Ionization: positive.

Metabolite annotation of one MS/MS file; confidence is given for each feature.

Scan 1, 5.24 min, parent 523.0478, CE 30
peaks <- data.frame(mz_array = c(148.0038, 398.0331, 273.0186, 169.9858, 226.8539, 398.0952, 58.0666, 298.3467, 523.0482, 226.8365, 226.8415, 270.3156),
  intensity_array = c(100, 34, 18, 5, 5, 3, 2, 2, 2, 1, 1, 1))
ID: Unassigned.

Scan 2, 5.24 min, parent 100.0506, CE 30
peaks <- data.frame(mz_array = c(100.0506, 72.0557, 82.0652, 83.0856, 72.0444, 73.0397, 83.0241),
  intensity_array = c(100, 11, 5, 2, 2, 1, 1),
  annotation = c("precursor", NA, NA, NA, NA, "C2H5N2O+ (loss of HCN)", "C3H3N2O+ (loss of NH3)"))
ID: The ion is C3H6N3O+. This ion alone may not settle the call. Estimated probability 0.93.

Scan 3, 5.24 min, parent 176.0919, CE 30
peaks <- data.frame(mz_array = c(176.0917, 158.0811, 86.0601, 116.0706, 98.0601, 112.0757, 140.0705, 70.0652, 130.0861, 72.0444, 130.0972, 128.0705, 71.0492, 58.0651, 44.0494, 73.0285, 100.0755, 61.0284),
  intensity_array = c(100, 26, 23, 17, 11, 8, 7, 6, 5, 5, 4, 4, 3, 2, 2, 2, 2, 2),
  annotation = c("precursor", "C7H12NO3+ (loss of H2O)", "C4H8NO+ (loss of C3H6O3)", "C5H10NO2+ (loss of C2H4O2)", "C5H8NO+ (loss of C2H6O3)", "C6H10NO+ (loss of CH2O2 + H2O)", "C7H10NO2+ (loss of 2 H2O)", "C4H8N+", "C6H12NO2+ (loss of CH2O2)", "C3H6NO+", NA, "C6H10NO2+ (loss of CH4O2)", NA, "C3H8N+", NA, NA, "C5H10NO+ (loss of C2H4O3)", NA))
ID: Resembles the [M+H]+ spectrum of a known compound (CC(O)CNC(CC(=O)O)C(=O)O, m/z 192.0866); the precursor differs by -O. So [M+H]+ of C7H13NO4. The link is tentative.

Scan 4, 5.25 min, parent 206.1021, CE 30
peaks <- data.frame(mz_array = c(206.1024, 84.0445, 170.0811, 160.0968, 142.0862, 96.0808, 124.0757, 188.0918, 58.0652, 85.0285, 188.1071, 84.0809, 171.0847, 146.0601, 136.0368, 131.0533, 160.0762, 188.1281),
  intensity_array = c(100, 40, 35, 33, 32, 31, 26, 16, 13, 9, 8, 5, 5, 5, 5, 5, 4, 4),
  annotation = c("precursor", "C4H6NO+", "C8H12NO3+ (loss of 2 H2O)", "C7H14NO3+ (loss of CH2O2)", "C7H12NO2+ (loss of CH2O2 + H2O)", "C6H10N+", "C7H10NO+ (loss of CH6O4)", "C8H14NO4+ (loss of H2O)", "C3H8N+", "C4H5O2+", NA, "C5H10N+", NA, NA, NA, NA, NA, NA))
ID: Likely formula C8H15NO5 ([M+H]+, ion C8H16NO5+). Estimated probability 0.97.

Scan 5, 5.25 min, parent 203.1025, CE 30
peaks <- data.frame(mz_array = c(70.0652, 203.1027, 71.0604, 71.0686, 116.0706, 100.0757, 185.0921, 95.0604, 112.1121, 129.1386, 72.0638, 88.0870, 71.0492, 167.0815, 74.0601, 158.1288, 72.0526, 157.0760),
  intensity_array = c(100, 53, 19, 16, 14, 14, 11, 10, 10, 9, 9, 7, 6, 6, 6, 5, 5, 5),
  annotation = c("C4H8N+", "precursor", "C3H7N2+", NA, "C5H10NO2+ (loss of C3H5NO2)", "C5H10NO+", "C8H13N2O3+ (loss of H2O)", "C5H7N2+", "C7H14N+ (loss of CHNO4)", NA, NA, NA, "C4H7O+", "C8H11N2O2+ (loss of 2 H2O)", "C3H8NO+", NA, NA, NA))
ID: The ion is C8H15N2O4+. Estimated probability 0.98.

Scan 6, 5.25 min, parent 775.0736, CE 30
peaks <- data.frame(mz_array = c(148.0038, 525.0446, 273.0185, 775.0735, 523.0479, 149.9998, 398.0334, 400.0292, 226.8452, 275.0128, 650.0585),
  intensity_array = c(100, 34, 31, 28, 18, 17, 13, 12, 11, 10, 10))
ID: No confident match or formula.

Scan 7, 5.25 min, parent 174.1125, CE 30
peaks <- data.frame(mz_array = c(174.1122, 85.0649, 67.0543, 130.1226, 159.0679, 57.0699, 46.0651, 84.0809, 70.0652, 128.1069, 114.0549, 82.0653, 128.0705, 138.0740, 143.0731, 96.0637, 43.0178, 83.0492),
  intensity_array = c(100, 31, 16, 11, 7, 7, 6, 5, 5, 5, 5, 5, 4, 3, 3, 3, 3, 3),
  annotation = c("precursor", "C5H9O+ (loss of C3H7NO2)", "C5H7+", "C7H16NO+ (loss of CO2)", NA, "C4H9+", "C2H8N+", "C5H10N+ (loss of C3H6O3)", "C4H8N+", "C7H14NO+ (loss of CH2O2)", "C5H8NO2+ (loss of C3H8O)", "C5H8N+ (loss of C3H8O3)", "C6H10NO2+ (loss of C2H6O)", NA, NA, NA, "C2H3O+", "C5H7O+ (loss of C3H9NO2)"))
ID: Likely formula C8H15NO3 ([M+H]+, ion C8H16NO3+). Estimated probability 0.86.
Ranked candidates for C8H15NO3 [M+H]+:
6-(dimethylamino)-2-oxohexanoic acid, CN(C)CCCCC(=O)C(=O)O (in silico): 17%
none of these: 83%

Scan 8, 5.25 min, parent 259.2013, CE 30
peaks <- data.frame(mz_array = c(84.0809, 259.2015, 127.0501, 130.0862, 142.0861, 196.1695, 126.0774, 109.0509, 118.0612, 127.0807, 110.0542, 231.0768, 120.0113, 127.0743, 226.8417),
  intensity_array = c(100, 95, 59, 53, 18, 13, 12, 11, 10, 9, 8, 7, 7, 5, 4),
  annotation = c("C5H10N+", "precursor", "C5H7N2O2+", "C6H12NO2+", "C7H12NO2+", "C12H22NO+ (loss of CH5NO2)", NA, NA, NA, NA, NA, NA, NA, "C7H11O2+", NA))
ID: Likely formula C13H26N2O3 ([M+H]+, ion C13H27N2O3+). Likely class: Carboxylic acids and derivatives. Estimated probability 0.92.
